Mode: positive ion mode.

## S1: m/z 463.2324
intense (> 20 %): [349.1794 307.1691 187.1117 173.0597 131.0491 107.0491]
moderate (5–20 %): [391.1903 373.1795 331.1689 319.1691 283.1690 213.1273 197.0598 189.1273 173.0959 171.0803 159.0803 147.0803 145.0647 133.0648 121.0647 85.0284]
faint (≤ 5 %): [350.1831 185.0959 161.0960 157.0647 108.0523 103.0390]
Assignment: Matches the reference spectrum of 2-[1,7-bis(4-hydroxyphenyl)heptan-3-yloxy]-6-(hydroxymethyl)oxane-3,4,5-triol. Formula C25H34O8, ion [M+H]+, structure OCC1OC(OC(CCCCc2ccc(O)cc2)CCc2ccc(O)cc2)C(O)C(O)C1O. No standard was run, so an isomer is possible. It comes off at 4.0 min.
Annotated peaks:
- 373.1795 C25H25O3+ (H10O5 lost)
- 349.1794 C23H25O3+
- 319.1691 C22H23O2+
- 283.1690 C19H23O2+
- 213.1273 C15H17O+
- 197.0598 C13H9O2+
- 189.1273 C13H17O+
- 187.1117 C13H15O+
- 185.0959 C13H13O+
- 173.0959 C12H13O+
- 173.0597 C11H9O2+
- 171.0803 C12H11O+
- 161.0960 C11H13O+
- 159.0803 C11H11O+
- 157.0647 C11H9O+
- 147.0803 C10H11O+
- 145.0647 C10H9O+
- 133.0648 C9H9O+
- 131.0491 C9H7O+
- 121.0647 C8H9O+
- 107.0491 C7H7O+
- 103.0390 C4H7O3+
- 85.0284 C4H5O2+

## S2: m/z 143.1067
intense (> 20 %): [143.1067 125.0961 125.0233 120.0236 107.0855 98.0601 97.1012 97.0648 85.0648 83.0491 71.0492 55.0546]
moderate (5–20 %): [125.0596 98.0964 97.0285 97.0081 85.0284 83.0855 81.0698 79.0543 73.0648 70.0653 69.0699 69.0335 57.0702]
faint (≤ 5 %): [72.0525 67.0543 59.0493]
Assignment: The ion is C8H15O2+. It comes off at 4.1 min.
Annotated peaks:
- 143.1067 C8H15O2+ precursor
- 125.0961 C8H13O+ (H2O lost)
- 107.0855 C8H11+ (2 H2O lost)
- 97.1012 C7H13+ (CH2O2 lost)
- 97.0648 C6H9O+ (C2H6O lost)
- 85.0648 C5H9O+ (C3H6O lost)
- 85.0284 C4H5O2+ (C4H10 lost)
- 83.0855 C6H11+ (C2H4O2 lost)
- 83.0491 C5H7O+ (C3H8O lost)
- 81.0698 C6H9+ (C2H6O2 lost)
- 79.0543 C6H7+ (C2H8O2 lost)
- 73.0648 C4H9O+ (C4H6O lost)
- 71.0492 C4H7O+ (C4H8O lost)
- 69.0699 C5H9+ (C3H6O2 lost)
- 69.0335 C4H5O+ (C4H10O lost)
- 67.0543 C5H7+ (C3H8O2 lost)
- 59.0493 C3H7O+ (C5H8O lost)
- 57.0702 C4H9+ (C4H6O2 lost)
- 55.0546 C4H7+ (C4H8O2 lost)

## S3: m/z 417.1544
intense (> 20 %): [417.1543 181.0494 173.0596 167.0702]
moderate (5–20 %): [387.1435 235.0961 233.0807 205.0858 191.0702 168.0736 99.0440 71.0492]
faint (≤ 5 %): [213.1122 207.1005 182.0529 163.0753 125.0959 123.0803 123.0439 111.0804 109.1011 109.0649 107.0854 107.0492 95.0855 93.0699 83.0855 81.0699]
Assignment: The ion is C22H25O8+. It comes off at 4.2 min.
Annotated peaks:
- 417.1543 C22H25O8+ precursor
- 387.1435 C21H23O7+ (CH2O lost)
- 235.0961 C13H15O4+
- 233.0807 C13H13O4+
- 213.1122 C11H17O4+
- 205.0858 C12H13O3+
- 191.0702 C11H11O3+
- 181.0494 C9H9O4+
- 173.0596 C11H9O2+
- 167.0702 C9H11O3+
- 107.0854 C8H11+
- 99.0440 C5H7O2+
- 71.0492 C4H7O+

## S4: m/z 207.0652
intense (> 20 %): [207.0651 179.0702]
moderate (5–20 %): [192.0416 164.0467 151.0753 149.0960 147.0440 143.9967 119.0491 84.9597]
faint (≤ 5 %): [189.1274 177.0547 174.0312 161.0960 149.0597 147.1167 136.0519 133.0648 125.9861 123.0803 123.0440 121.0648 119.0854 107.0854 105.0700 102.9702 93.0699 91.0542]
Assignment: The ion is C11H11O4+. It comes off at 4.3 min.
Annotated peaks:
- 207.0651 C11H11O4+ precursor
- 192.0416 C10H8O4+•
- 179.0702 C10H11O3+ (CO lost)
- 177.0547 C10H9O3+ (CH2O lost)
- 174.0312 C10H6O3+•
- 164.0467 C9H8O3+•
- 151.0753 C9H11O2+ (C2O2 lost)
- 149.0597 C9H9O2+ (C2H2O2 lost)
- 147.0440 C9H7O2+ (C2H4O2 lost)
- 136.0519 C8H8O2+•
- 133.0648 C9H9O+ (C2H2O3 lost)
- 123.0803 C8H11O+ (C3O3 lost)
- 123.0440 C7H7O2+ (C4H4O2 lost)
- 121.0648 C8H9O+ (C3H2O3 lost)
- 119.0854 C9H11+ (C2O4 lost)
- 119.0491 C8H7O+ (C3H4O3 lost)
- 107.0854 C8H11+ (C3O4 lost)
- 105.0700 C8H9+
- 93.0699 C7H9+
- 91.0542 C7H7+

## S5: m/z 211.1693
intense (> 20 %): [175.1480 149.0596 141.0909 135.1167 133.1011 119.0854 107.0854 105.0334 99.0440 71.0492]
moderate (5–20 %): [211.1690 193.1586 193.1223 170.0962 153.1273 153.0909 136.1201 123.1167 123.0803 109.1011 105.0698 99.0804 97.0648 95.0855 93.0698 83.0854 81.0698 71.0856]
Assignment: The ion is C13H23O2+. It comes off at 4.3 min.
Annotated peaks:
- 211.1690 C13H23O2+ precursor
- 193.1586 C13H21O+ (H2O lost)
- 175.1480 C13H19+ (2 H2O lost)
- 153.1273 C10H17O+ (C3H6O lost)
- 153.0909 C9H13O2+ (C4H10 lost)
- 141.0909 C8H13O2+ (C5H10 lost)
- 135.1167 C10H15+ (C3H8O2 lost)
- 133.1011 C10H13+ (C3H10O2 lost)
- 123.1167 C9H15+ (C4H8O2 lost)
- 123.0803 C8H11O+ (C5H12O lost)
- 109.1011 C8H13+
- 107.0854 C8H11+
- 105.0698 C8H9+
- 99.0804 C6H11O+
- 99.0440 C5H7O2+
- 97.0648 C6H9O+
- 95.0855 C7H11+
- 93.0698 C7H9+
- 83.0854 C6H11+
- 81.0698 C6H9+
- 71.0856 C5H11+
- 71.0492 C4H7O+

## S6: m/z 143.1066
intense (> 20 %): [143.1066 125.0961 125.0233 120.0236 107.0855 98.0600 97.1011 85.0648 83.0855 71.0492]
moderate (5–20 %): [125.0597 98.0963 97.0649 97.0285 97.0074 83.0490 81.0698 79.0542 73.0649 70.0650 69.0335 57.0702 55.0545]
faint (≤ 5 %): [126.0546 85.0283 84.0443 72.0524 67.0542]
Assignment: The ion is C8H15O2+. It comes off at 4.4 min.
Annotated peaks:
- 143.1066 C8H15O2+ precursor
- 125.0961 C8H13O+ (H2O lost)
- 107.0855 C8H11+ (2 H2O lost)
- 97.1011 C7H13+ (CH2O2 lost)
- 97.0649 C6H9O+ (C2H6O lost)
- 85.0648 C5H9O+ (C3H6O lost)
- 85.0283 C4H5O2+ (C4H10 lost)
- 83.0855 C6H11+ (C2H4O2 lost)
- 83.0490 C5H7O+ (C3H8O lost)
- 81.0698 C6H9+ (C2H6O2 lost)
- 79.0542 C6H7+ (C2H8O2 lost)
- 73.0649 C4H9O+ (C4H6O lost)
- 71.0492 C4H7O+ (C4H8O lost)
- 69.0335 C4H5O+ (C4H10O lost)
- 67.0542 C5H7+ (C3H8O2 lost)
- 57.0702 C4H9+ (C4H6O2 lost)
- 55.0545 C4H7+ (C4H8O2 lost)

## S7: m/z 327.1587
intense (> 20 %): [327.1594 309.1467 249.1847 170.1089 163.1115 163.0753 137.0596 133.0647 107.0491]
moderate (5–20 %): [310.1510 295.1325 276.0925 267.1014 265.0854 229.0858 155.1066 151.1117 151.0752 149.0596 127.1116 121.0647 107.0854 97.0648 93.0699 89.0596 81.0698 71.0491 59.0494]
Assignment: Ion C20H23O4+, likely [M+H]+ of C20H22O4; structure open. It comes off at 4.4 min.
Annotated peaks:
- 327.1594 C20H23O4+ precursor
- 295.1325 C19H19O3+ (CH4O lost)
- 267.1014 C17H15O3+ (C3H8O lost)
- 265.0854 C17H13O3+ (C3H10O lost)
- 229.0858 C14H13O3+ (C6H10O lost)
- 170.1089 C13H14+•
- 163.1115 C11H15O+
- 163.0753 C10H11O2+
- 155.1066 C9H15O2+
- 151.1117 C10H15O+
- 151.0752 C9H11O2+
- 149.0596 C9H9O2+
- 137.0596 C8H9O2+
- 133.0647 C9H9O+
- 127.1116 C8H15O+
- 121.0647 C8H9O+
- 107.0854 C8H11+
- 107.0491 C7H7O+
- 97.0648 C6H9O+
- 93.0699 C7H9+
- 81.0698 C6H9+
- 71.0491 C4H7O+
- 59.0494 C3H7O+

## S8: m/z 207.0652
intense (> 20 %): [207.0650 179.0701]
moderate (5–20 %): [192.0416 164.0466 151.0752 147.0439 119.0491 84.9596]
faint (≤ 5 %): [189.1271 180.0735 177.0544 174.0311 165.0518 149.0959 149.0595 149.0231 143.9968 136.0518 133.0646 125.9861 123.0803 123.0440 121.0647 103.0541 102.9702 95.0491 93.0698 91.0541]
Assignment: Ion C11H11O4+, likely [M+H]+ of C11H10O4; structure open. It comes off at 4.5 min.
Annotated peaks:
- 207.0650 C11H11O4+ precursor
- 192.0416 C10H8O4+•
- 179.0701 C10H11O3+ (CO lost)
- 177.0544 C10H9O3+ (CH2O lost)
- 164.0466 C9H8O3+•
- 151.0752 C9H11O2+ (C2O2 lost)
- 149.0595 C9H9O2+ (C2H2O2 lost)
- 149.0231 C8H5O3+ (C3H6O lost)
- 147.0439 C9H7O2+ (C2H4O2 lost)
- 136.0518 C8H8O2+•
- 133.0646 C9H9O+ (C2H2O3 lost)
- 123.0803 C8H11O+ (C3O3 lost)
- 123.0440 C7H7O2+ (C4H4O2 lost)
- 121.0647 C8H9O+ (C3H2O3 lost)
- 119.0491 C8H7O+ (C3H4O3 lost)
- 103.0541 C8H7+
- 95.0491 C6H7O+
- 93.0698 C7H9+
- 91.0541 C7H7+

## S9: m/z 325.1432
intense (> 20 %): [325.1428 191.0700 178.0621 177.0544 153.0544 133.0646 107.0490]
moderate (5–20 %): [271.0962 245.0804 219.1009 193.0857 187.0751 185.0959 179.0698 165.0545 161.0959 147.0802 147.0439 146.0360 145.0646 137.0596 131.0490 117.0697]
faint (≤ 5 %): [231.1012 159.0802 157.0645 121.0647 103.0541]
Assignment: The ion is C20H21O4+. It comes off at 4.5 min.
Annotated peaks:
- 325.1428 C20H21O4+ precursor
- 271.0962 C16H15O4+ (C4H6 lost)
- 245.0804 C14H13O4+ (C6H8 lost)
- 231.1012 C14H15O3+ (C6H6O lost)
- 219.1009 C13H15O3+
- 193.0857 C11H13O3+
- 191.0700 C11H11O3+
- 187.0751 C12H11O2+
- 185.0959 C13H13O+
- 179.0698 C10H11O3+
- 178.0621 C10H10O3+•
- 177.0544 C10H9O3+
- 165.0545 C9H9O3+
- 161.0959 C11H13O+
- 159.0802 C11H11O+
- 157.0645 C11H9O+
- 153.0544 C8H9O3+
- 147.0802 C10H11O+
- 147.0439 C9H7O2+
- 146.0360 C9H6O2+•
- 145.0646 C10H9O+
- 137.0596 C8H9O2+
- 133.0646 C9H9O+
- 131.0490 C9H7O+
- 121.0647 C8H9O+
- 117.0697 C9H9+
- 107.0490 C7H7O+
- 103.0541 C8H7+

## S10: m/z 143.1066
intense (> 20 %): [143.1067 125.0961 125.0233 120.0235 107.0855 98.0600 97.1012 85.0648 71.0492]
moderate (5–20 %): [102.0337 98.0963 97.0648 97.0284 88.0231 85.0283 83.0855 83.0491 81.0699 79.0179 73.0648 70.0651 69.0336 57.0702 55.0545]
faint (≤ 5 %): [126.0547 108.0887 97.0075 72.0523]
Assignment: The ion is C8H15O2+. It comes off at 4.5 min.
Annotated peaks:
- 143.1067 C8H15O2+ precursor
- 125.0961 C8H13O+ (H2O lost)
- 107.0855 C8H11+ (2 H2O lost)
- 97.1012 C7H13+ (CH2O2 lost)
- 97.0648 C6H9O+ (C2H6O lost)
- 85.0648 C5H9O+ (C3H6O lost)
- 85.0283 C4H5O2+ (C4H10 lost)
- 83.0855 C6H11+ (C2H4O2 lost)
- 83.0491 C5H7O+ (C3H8O lost)
- 81.0699 C6H9+ (C2H6O2 lost)
- 73.0648 C4H9O+ (C4H6O lost)
- 71.0492 C4H7O+ (C4H8O lost)
- 69.0336 C4H5O+ (C4H10O lost)
- 57.0702 C4H9+ (C4H6O2 lost)
- 55.0545 C4H7+ (C4H8O2 lost)

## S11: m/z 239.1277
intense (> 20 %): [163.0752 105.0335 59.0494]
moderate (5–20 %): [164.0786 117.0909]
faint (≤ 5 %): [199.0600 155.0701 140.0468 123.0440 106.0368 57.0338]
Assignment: Ion C13H19O4+, likely [M+H]+ of C13H18O4; structure open. It comes off at 4.6 min.
Annotated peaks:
- 163.0752 C10H11O2+ (C3H8O2 lost)
- 117.0909 C6H13O2+
- 105.0335 C7H5O+
- 59.0494 C3H7O+
- 57.0338 C3H5O+
Possible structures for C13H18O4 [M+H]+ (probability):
- 2-[2-(2-methoxyethoxy)ethoxy]-1-phenylethanone, COCCOCCOCC(=O)c1ccccc1: 0.14
- 1-(2-hydroxypropoxy)propan-2-yl benzoate, CC(O)COCC(C)OC(=O)c1ccccc1: 0.09
- none of these: 0.77

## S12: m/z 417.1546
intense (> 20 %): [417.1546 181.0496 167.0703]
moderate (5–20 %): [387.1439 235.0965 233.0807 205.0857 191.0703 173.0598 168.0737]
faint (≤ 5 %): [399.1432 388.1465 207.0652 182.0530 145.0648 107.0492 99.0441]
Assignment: The ion is C22H25O8+. Likely class: Furanoid lignans. It comes off at 4.6 min.
Annotated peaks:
- 417.1546 C22H25O8+ precursor
- 387.1439 C21H23O7+ (CH2O lost)
- 235.0965 C13H15O4+
- 233.0807 C13H13O4+
- 205.0857 C12H13O3+
- 191.0703 C11H11O3+
- 181.0496 C9H9O4+
- 173.0598 C11H9O2+
- 167.0703 C9H11O3+
- 107.0492 C7H7O+

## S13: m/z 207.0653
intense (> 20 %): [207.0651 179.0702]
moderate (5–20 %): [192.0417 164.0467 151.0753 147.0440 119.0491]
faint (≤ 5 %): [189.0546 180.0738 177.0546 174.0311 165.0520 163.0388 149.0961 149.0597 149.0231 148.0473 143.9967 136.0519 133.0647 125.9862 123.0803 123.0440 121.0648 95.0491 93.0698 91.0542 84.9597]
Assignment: Ion C11H11O4+, likely [M+H]+ of C11H10O4; structure open. It comes off at 4.6 min.
Annotated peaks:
- 207.0651 C11H11O4+ precursor
- 192.0417 C10H8O4+•
- 179.0702 C10H11O3+ (CO lost)
- 177.0546 C10H9O3+ (CH2O lost)
- 164.0467 C9H8O3+•
- 163.0388 C9H7O3+ (C2H4O lost)
- 151.0753 C9H11O2+ (C2O2 lost)
- 149.0597 C9H9O2+ (C2H2O2 lost)
- 149.0231 C8H5O3+ (C3H6O lost)
- 147.0440 C9H7O2+ (C2H4O2 lost)
- 136.0519 C8H8O2+•
- 133.0647 C9H9O+ (C2H2O3 lost)
- 123.0803 C8H11O+ (C3O3 lost)
- 123.0440 C7H7O2+ (C4H4O2 lost)
- 121.0648 C8H9O+ (C3H2O3 lost)
- 119.0491 C8H7O+ (C3H4O3 lost)
- 95.0491 C6H7O+
- 93.0698 C7H9+
- 91.0542 C7H7+

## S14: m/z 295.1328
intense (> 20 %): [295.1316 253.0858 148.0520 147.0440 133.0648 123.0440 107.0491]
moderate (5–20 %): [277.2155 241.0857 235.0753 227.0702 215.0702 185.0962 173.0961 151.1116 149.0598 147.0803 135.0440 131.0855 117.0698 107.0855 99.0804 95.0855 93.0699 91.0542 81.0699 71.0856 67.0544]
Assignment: Best ion formula, uncertain: C19H19O3+. It comes off at 4.6 min.
Annotated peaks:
- 295.1316 C19H19O3+ precursor
- 253.0858 C16H13O3+ (C3H6 lost)
- 241.0857 C15H13O3+ (C4H6 lost)
- 235.0753 C16H11O2+ (C3H8O lost)
- 227.0702 C14H11O3+ (C5H8 lost)
- 215.0702 C13H11O3+ (C6H8 lost)
- 185.0962 C13H13O+
- 173.0961 C12H13O+
- 149.0598 C9H9O2+
- 148.0520 C9H8O2+•
- 147.0803 C10H11O+
- 147.0440 C9H7O2+
- 135.0440 C8H7O2+
- 133.0648 C9H9O+
- 131.0855 C10H11+
- 123.0440 C7H7O2+
- 117.0698 C9H9+
- 107.0855 C8H11+
- 107.0491 C7H7O+
- 99.0804 C6H11O+
- 95.0855 C7H11+
- 93.0699 C7H9+
- 91.0542 C7H7+
- 81.0699 C6H9+
- 71.0856 C5H11+
- 67.0544 C5H7+

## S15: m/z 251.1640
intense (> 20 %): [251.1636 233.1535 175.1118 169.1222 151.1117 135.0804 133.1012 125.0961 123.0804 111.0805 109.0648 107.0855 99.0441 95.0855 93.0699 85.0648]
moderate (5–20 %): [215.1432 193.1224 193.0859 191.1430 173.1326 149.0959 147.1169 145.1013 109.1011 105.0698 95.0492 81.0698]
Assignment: The ion is C15H23O3+. It comes off at 4.7 min.
Annotated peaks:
- 251.1636 C15H23O3+ precursor
- 233.1535 C15H21O2+ (H2O lost)
- 215.1432 C15H19O+ (2 H2O lost)
- 193.1224 C12H17O2+ (C3H6O lost)
- 193.0859 C11H13O3+ (C4H10 lost)
- 191.1430 C13H19O+ (C2H4O2 lost)
- 175.1118 C12H15O+ (C3H8O2 lost)
- 173.1326 C13H17+ (C2H6O3 lost)
- 169.1222 C10H17O2+ (C5H6O lost)
- 151.1117 C10H15O+
- 149.0959 C10H13O+
- 147.1169 C11H15+
- 145.1013 C11H13+
- 135.0804 C9H11O+
- 133.1012 C10H13+
- 125.0961 C8H13O+
- 123.0804 C8H11O+
- 111.0805 C7H11O+
- 109.1011 C8H13+
- 109.0648 C7H9O+
- 107.0855 C8H11+
- 105.0698 C8H9+
- 99.0441 C5H7O2+
- 95.0855 C7H11+
- 95.0492 C6H7O+
- 93.0699 C7H9+
- 85.0648 C5H9O+
- 81.0698 C6H9+

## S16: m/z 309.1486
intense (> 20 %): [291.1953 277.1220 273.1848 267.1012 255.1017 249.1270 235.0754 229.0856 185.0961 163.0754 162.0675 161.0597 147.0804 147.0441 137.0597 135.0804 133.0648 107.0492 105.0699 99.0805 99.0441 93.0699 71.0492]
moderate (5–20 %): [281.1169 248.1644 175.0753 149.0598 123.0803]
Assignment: The ion is C20H21O3+. It comes off at 4.7 min.
Annotated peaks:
- 281.1169 C18H17O3+ (C2H4 lost)
- 277.1220 C19H17O2+ (CH4O lost)
- 267.1012 C17H15O3+ (C3H6 lost)
- 255.1017 C16H15O3+ (C4H6 lost)
- 249.1270 C18H17O+ (C2H4O2 lost)
- 235.0754 C16H11O2+ (C4H10O lost)
- 229.0856 C14H13O3+ (C6H8 lost)
- 185.0961 C13H13O+
- 175.0753 C11H11O2+
- 163.0754 C10H11O2+
- 162.0675 C10H10O2+•
- 161.0597 C10H9O2+
- 149.0598 C9H9O2+
- 147.0804 C10H11O+
- 147.0441 C9H7O2+
- 137.0597 C8H9O2+
- 135.0804 C9H11O+
- 133.0648 C9H9O+
- 123.0803 C8H11O+
- 107.0492 C7H7O+
- 105.0699 C8H9+
- 99.0805 C6H11O+
- 99.0441 C5H7O2+
- 93.0699 C7H9+
- 71.0492 C4H7O+

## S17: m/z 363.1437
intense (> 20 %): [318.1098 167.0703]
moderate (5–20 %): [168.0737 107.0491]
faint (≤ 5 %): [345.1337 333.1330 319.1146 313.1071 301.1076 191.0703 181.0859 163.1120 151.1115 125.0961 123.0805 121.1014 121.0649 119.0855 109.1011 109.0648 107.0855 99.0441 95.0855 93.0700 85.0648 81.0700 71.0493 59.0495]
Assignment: The ion is C19H23O7+. It comes off at 4.7 min.
Annotated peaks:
- 333.1330 C18H21O6+ (CH2O lost)
- 318.1098 C17H18O6+•
- 313.1071 C18H17O5+ (CH6O2 lost)
- 167.0703 C9H11O3+
- 107.0855 C8H11+
- 107.0491 C7H7O+
- 95.0855 C7H11+
- 81.0700 C6H9+

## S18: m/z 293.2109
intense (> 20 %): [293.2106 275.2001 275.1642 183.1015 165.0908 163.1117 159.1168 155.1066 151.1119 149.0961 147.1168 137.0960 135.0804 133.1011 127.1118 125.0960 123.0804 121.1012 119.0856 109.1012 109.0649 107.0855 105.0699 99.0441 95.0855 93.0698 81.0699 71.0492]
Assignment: The ion is C18H29O3+. It comes off at 4.7 min.
Annotated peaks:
- 293.2106 C18H29O3+ precursor
- 275.2001 C18H27O2+ (H2O lost)
- 183.1015 C10H15O3+
- 165.0908 C10H13O2+
- 163.1117 C11H15O+
- 159.1168 C12H15+
- 155.1066 C9H15O2+
- 151.1119 C10H15O+
- 149.0961 C10H13O+
- 147.1168 C11H15+
- 137.0960 C9H13O+
- 135.0804 C9H11O+
- 133.1011 C10H13+
- 127.1118 C8H15O+
- 125.0960 C8H13O+
- 123.0804 C8H11O+
- 121.1012 C9H13+
- 119.0856 C9H11+
- 109.1012 C8H13+
- 109.0649 C7H9O+
- 107.0855 C8H11+
- 105.0699 C8H9+
- 99.0441 C5H7O2+
- 95.0855 C7H11+
- 93.0698 C7H9+
- 81.0699 C6H9+
- 71.0492 C4H7O+

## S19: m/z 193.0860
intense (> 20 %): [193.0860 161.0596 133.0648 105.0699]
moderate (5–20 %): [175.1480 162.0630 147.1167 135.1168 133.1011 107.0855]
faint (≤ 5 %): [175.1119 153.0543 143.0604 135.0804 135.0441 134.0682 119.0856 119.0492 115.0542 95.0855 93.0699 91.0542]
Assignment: The ion is C11H13O3+. It comes off at 4.7 min.
Annotated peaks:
- 193.0860 C11H13O3+ precursor
- 161.0596 C10H9O2+ (CH4O lost)
- 133.0648 C9H9O+ (C2H4O2 lost)
- 119.0856 C9H11+ (C2H2O3 lost)
- 107.0855 C8H11+ (C3H2O3 lost)
- 105.0699 C8H9+ (C3H4O3 lost)
- 93.0699 C7H9+

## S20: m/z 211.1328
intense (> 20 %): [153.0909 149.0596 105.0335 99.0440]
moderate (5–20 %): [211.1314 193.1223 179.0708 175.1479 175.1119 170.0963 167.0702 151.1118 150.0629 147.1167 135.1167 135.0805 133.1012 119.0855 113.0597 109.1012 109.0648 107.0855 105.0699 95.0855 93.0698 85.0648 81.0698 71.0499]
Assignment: The ion is C12H19O3+. It comes off at 4.8 min.
Annotated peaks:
- 211.1314 C12H19O3+ precursor
- 193.1223 C12H17O2+ (H2O lost)
- 175.1119 C12H15O+ (2 H2O lost)
- 167.0702 C9H11O3+ (C3H8 lost)
- 153.0909 C9H13O2+ (C3H6O lost)
- 151.1118 C10H15O+ (C2H4O2 lost)
- 149.0596 C9H9O2+ (C3H10O lost)
- 147.1167 C11H15+ (CH2O2 + H2O lost)
- 135.1167 C10H15+ (C2H4O3 lost)
- 135.0805 C9H11O+ (C3H8O2 lost)
- 133.1012 C10H13+ (C2H6O3 lost)
- 119.0855 C9H11+ (C3H8O3 lost)
- 113.0597 C6H9O2+ (C6H10O lost)
- 109.1012 C8H13+
- 109.0648 C7H9O+
- 107.0855 C8H11+
- 105.0699 C8H9+
- 105.0335 C7H5O+
- 99.0440 C5H7O2+
- 95.0855 C7H11+
- 93.0698 C7H9+
- 85.0648 C5H9O+
- 81.0698 C6H9+
- 71.0499 C4H7O+

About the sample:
Source given for the study: built environment
MS platform: Q Exactive
Sample: extract: 50% ethanol; material: metal surface swab; method: C18 positive ESI Q Exactive Plus; setting: research building; surface location: MensRestroom_DoorHandle
Project: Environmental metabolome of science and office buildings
